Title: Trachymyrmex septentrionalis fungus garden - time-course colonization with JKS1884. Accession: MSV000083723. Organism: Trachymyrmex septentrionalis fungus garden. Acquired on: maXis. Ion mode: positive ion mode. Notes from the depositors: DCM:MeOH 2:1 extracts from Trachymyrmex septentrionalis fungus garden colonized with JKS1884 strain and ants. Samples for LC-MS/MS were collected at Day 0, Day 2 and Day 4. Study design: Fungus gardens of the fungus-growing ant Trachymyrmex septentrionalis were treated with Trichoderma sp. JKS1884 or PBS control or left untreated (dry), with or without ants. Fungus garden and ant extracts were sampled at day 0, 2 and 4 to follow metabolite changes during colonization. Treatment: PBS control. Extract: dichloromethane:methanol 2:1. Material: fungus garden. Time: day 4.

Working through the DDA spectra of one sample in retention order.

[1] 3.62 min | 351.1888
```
192.103[1000] = C11H14NO2+
132.083[474]
193.104[167]
135.082[82] = C9H11O+
159.116[54]
105.072[52]
133.085[50]
147.117[48] = C11H15+
120.085[46]
```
Likely formula C18H26N2O5 ([M+H]+, ion C18H27N2O5+).
Chance of each structure for C18H26N2O5 [M+H]+: CC(C)CC(NC(=O)C(Cc1ccccc1)NCCC(=O)O)C(=O)O, p=37%; something else, p=63%

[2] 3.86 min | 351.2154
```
269.192[1000] = C19H25O+ (loss of CH6O4)
201.163[884] = C15H21+
287.198[874]
199.147[689]
161.098[652] = C11H13O+
161.133[631] = C12H17+
171.117[568] = C13H15+
147.082[559] = C10H11O+
147.118[550] = C11H15+
173.135[544]
187.112[528] = C13H15O+
241.195[516] = C18H25+
149.098[473]
175.148[461] = C13H19+
349.199[436]
251.182[417] = C19H23+
205.128[407]
315.195[371] = C20H27O3+ (loss of 2 H2O)
201.127[355]
149.134[351] = C11H17+
157.102[350] = C12H13+
195.113[330]
159.119[319]
175.112[318] = C12H15O+
145.105[310]
257.188[310]
209.132[306]
185.132[301]
267.171[300]
107.092[297]
135.119[292]
243.137[286]
169.102[285] = C13H13+
187.150[280] = C14H19+
121.101[278] = C9H13+
211.146[278]
```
Likely formula C20H30O5 ([M+H]+, ion C20H31O5+).

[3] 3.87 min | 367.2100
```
285.185[1000] = C19H25O2+ (loss of CH6O4)
257.190[975] = C18H25O+
331.190[712] = C20H27O4+ (loss of 2 H2O)
159.118[625] = C12H15+
121.104[613]
177.090[579]
303.194[566]
275.197[520]
215.144[518] = C15H19O+
145.105[492]
241.157[490]
239.177[487]
199.149[452] = C15H19+
195.103[440] = C11H15O3+
163.077[406] = C10H11O2+
267.182[389] = C12H27O6+
131.086[388] = C10H11+
133.103[380] = C10H13+
157.104[366]
107.087[357] = C8H11+
105.072[348]
147.082[344] = C10H11O+
349.203[344] = C20H29O5+ (loss of H2O)
149.096[333] = C10H13O+
173.134[327] = C13H17+
147.118[326] = C11H15+
273.190[307]
197.132[299]
221.115[299]
161.137[294]
255.173[277]
143.086[275] = C11H11+
201.128[272] = C14H17O+
211.149[262]
304.199[261]
187.149[260] = C14H19+
```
Likely formula C20H30O6 ([M+H]+, ion C20H31O6+).

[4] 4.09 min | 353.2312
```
173.133[1000] = C13H17+
289.216[984] = C19H29O2+ (loss of CH2O2 + H2O)
147.118[946] = C11H15+
243.211[872] = C18H27+
121.103[719] = C9H13+
271.206[617] = C19H27O+ (loss of CH6O4)
133.104[604]
145.103[579]
253.194[510]
161.133[501] = C12H17+
261.222[415] = C18H29O+ (loss of C2H4O4)
95.090[410]
159.118[360] = C12H15+
175.149[346] = C13H19+
149.133[344] = C11H17+
109.103[323]
307.225[319]
107.088[317]
135.116[317]
187.149[313] = C14H19+
151.113[290] = C10H15O+
171.116[251]
105.072[240]
157.104[240]
281.190[217] = C20H25O+ (loss of H8O4)
148.121[202]
189.127[199]
229.195[194] = C17H25+
177.163[193]
125.097[193] = C8H13O+
199.148[190]
244.215[188]
290.216[185]
351.213[185]
185.134[184] = C14H17+
119.087[175] = C9H11+
```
The ion is C20H33O5+.

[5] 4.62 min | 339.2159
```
257.191[1000] = C18H25O+ (loss of CH6O4)
229.196[712] = C17H25+
189.166[352] = C14H21+
173.130[350]
147.118[339] = C11H15+
145.099[280]
119.087[260] = C9H11+
215.177[250]
179.110[233]
187.149[232] = C14H19+
163.115[221]
151.114[197]
159.119[195]
107.087[184] = C8H11+
131.085[184] = C10H11+
193.125[176]
121.100[175]
135.119[175] = C10H15+
153.091[174] = C9H13O2+
275.233[163]
161.134[149] = C12H17+
201.163[144]
217.158[137] = C15H21O+
95.091[131]
133.106[130]
175.154[126]
174.142[120] = C13H18+•
275.206[117]
177.063[112]
105.073[110]
215.151[110]
148.179[109]
258.195[109]
148.122[108]
193.154[103]
149.133[99] = C11H17+
```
Likely formula C19H30O5 ([M+H]+, ion C19H31O5+).

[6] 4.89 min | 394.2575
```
273.222[1000] = C19H29O+
348.251[909]
161.134[804] = C12H17+
121.103[747]
214.145[727] = C11H20NO3+
149.134[714] = C11H17+
191.145[693] = C13H19O+
301.217[529] = C20H29O2+ (loss of C2H7NO3)
200.126[513]
175.150[502] = C13H19+
159.117[482] = C12H15+
135.118[465] = C10H15+
177.129[379] = C12H17O+
266.175[363] = C15H24NO3+
172.097[348] = C8H14NO3+
255.209[339]
123.118[338] = C9H15+
191.109[333]
173.133[291] = C13H17+
203.143[281] = C14H19O+
109.106[276]
147.119[264] = C11H15+
163.149[260] = C12H19+
107.088[240]
145.102[234] = C11H13+
187.149[232] = C14H19+
95.089[225]
119.088[218]
291.231[213]
163.108[193]
156.065[188] = C7H10NO3+
283.207[188] = C20H27O+
217.163[187]
274.222[186]
177.166[185] = C13H21+
256.214[185]
```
Likely formula C22H35NO5 ([M+H]+, ion C22H36NO5+).

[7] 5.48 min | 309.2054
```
245.190[1000] = C17H25O+ (loss of CH2O2 + H2O)
133.102[232] = C10H13+
109.029[179] = C6H5O2+
175.112[160] = C12H15O+
147.117[153] = C11H15+
193.125[144] = C12H17O2+
105.073[133]
179.107[133] = C11H15O2+
151.111[121]
165.094[110]
119.087[109] = C9H11+
145.101[104]
149.096[97] = C10H13O+
177.092[90] = C11H13O2+
147.083[89]
161.097[84] = C11H13O+
246.193[83]
209.117[79] = C12H17O3+
107.088[73]
293.213[73]
151.082[69]
176.116[68]
221.117[67] = C13H17O3+ (loss of C5H12O)
205.121[64]
95.088[62]
123.081[60] = C8H11O+
108.092[59]
100.087[58]
292.198[57]
185.115[56]
189.133[56]
161.138[56]
163.120[55]
125.096[53] = C8H13O+
107.052[53]
137.097[52] = C9H13O+
```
The ion is C18H29O4+.

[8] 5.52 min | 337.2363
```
291.232[1000] = C19H31O2+ (loss of CH2O2)
149.134[887] = C11H17+
161.134[713] = C12H17+
301.216[657]
135.118[622] = C10H15+
121.103[561]
273.222[479] = C19H29O+ (loss of CH2O2 + H2O)
283.205[467] = C20H27O+ (loss of 3 H2O)
255.209[446]
175.149[434] = C13H19+
147.118[425] = C11H15+
109.103[265]
209.154[250] = C13H21O2+
165.130[237]
145.102[215] = C11H13+
107.089[214]
123.118[209] = C9H15+
139.114[206]
105.072[201]
235.170[200] = C15H23O2+
245.226[192]
191.107[190] = C12H15O2+
95.089[184]
203.143[183] = C14H19O+
292.236[181]
159.119[168]
189.128[168] = C13H17O+
133.103[163]
163.149[159] = C12H19+
195.138[152] = C12H19O2+
191.145[143] = C13H19O+
175.113[143] = C12H15O+
221.153[143]
163.112[141] = C11H15O+
302.219[138]
179.107[132] = C11H15O2+
```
Likely formula C20H32O4 ([M+H]+, ion C20H33O4+).
Chance of each structure for C20H32O4 [M+H]+: Dihydroagathic acid, C=C1CCC2C(C)(C(=O)O)CCCC2(C)C1CCC(C)CC(=O)O, p=23%; something else, p=77%

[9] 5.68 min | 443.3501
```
399.326[1000] = C27H43O2+ (loss of C2H4O)
287.201[602] = C19H27O2+
285.184[594]
191.108[544] = C12H15O2+
175.111[535]
269.189[525]
147.117[502] = C11H15+
381.312[493]
157.103[493] = C12H13+
109.104[468]
133.103[421]
161.098[375] = C11H13O+
149.133[353] = C11H17+
105.072[342]
215.144[334] = C15H19O+
443.351[302] = C29H47O3+ (precursor)
187.150[301] = C14H19+
201.127[287]
400.328[285]
173.136[275]
211.149[271] = C16H19+
121.106[271]
173.098[270] = C12H13O+
107.088[254]
161.133[252] = C12H17+
159.119[240] = C12H15+
185.132[239] = C14H17+
131.086[238] = C10H11+
123.119[237]
145.104[237]
189.167[231]
425.341[228]
199.149[221] = C15H19+
135.117[211] = C10H15+
251.174[195]
137.132[177]
```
The ion is C29H47O3+. Likely class: Steroids and steroid derivatives.

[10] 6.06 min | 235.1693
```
179.108[1000] = C11H15O2+ (loss of C4H8)
235.169[834] = C15H23O2+ (precursor)
180.112[284]
177.090[88]
177.126[63]
207.057[63]
95.046[56]
164.134[55]
233.136[49]
121.034[46]
133.061[45]
191.150[45]
133.103[44] = C10H13+
155.041[43]
175.074[43]
163.080[42]
```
Likely formula C15H22O2 ([M+H]+, ion C15H23O2+).

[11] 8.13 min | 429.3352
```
191.108[1000] = C12H15O2+
173.098[906] = C12H13O+
175.112[843] = C12H15O+
107.088[579]
393.313[553]
187.112[506] = C13H15O+
147.118[488] = C11H15+
145.101[443] = C11H13+
161.133[436] = C12H17+
161.098[432] = C11H13O+
159.119[387]
173.132[374] = C13H17+
411.325[364]
163.151[344]
133.101[324] = C10H13+
269.190[319] = C19H25O+
149.133[312] = C11H17+
177.128[300] = C12H17O+
121.103[296] = C9H13+
135.120[288]
429.337[284] = C28H45O3+ (precursor)
215.143[283] = C15H19O+
185.133[280] = C14H17+
189.128[266] = C13H17O+
121.067[262]
149.097[262] = C10H13O+
119.088[260]
131.087[241] = C10H11+
377.319[225]
205.158[219] = C14H21O+
187.149[217] = C14H19+
171.118[214] = C13H15+
209.129[212]
109.104[197]
135.084[196]
157.102[192] = C12H13+
```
Likely formula C28H44O3 ([M+H]+, ion C28H45O3+). Likely class: Steroids and steroid derivatives.
Chance of each structure for C28H44O3 [M+H]+: Ergosterol peroxide, CC(C)C(C)C=CC(C)C1CCC2C1(C)CCC1C23C=CC2(CC(O)CCC12C)OO3, p=30%; CC(C)CC=CC(C)C1CCC2C1(C)CCC1C23C=CC2(CC(C)(O)CCC12C)OO3, p=9%; CC(C)C(C)C=CC(C)C1CCC2(C)C1CCC1C3(C)CCC(O)CC34C=CC12OO4, p=4%; something else, p=57%

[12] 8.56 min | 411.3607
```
159.118[1000] = C12H15+
145.103[884] = C11H13+
157.103[788] = C12H13+
411.365[712] = C29H47O+ (precursor)
147.117[625] = C11H15+
199.148[542] = C15H19+
161.135[525]
173.134[482] = C13H17+
201.163[420]
185.134[416] = C14H17+
119.089[404]
395.370[403]
143.088[392]
213.165[392] = C16H21+
109.103[379]
187.151[376]
393.341[303]
215.180[296] = C16H23+
175.112[292] = C12H15O+
133.103[286] = C10H13+
171.119[281] = C13H15+
239.178[273]
163.145[262]
175.147[261]
105.072[259]
211.150[252] = C16H19+
177.130[248]
149.136[246]
241.197[245] = C18H25+
197.129[243]
189.128[237] = C13H17O+
131.087[232] = C10H11+
95.090[231]
107.087[215] = C8H11+
158.107[211]
353.319[190]
```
The ion is C29H47O+.

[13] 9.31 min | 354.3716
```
354.373[1000] = C23H48NO+ (precursor)
312.364[15] = C21H46N+ (loss of C2H2O)
228.233[7] = C14H30NO+
172.169[6]
352.354[6]
```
The ion is C23H48NO+.
Chance of each structure for C23H47NO [M+H]+: N-nonyltetradecanamide, CCCCCCCCCCCCCC(=O)NCCCCCCCCC, p=30%; 12-methyl-N-(7-methyloctyl)tridecanamide, CC(C)CCCCCCCCCCC(=O)NCCCCCCC(C)C, p=21%; N-icosyl-N-methylacetamide, CCCCCCCCCCCCCCCCCCCCN(C)C(C)=O, p=17%; something else, p=32%
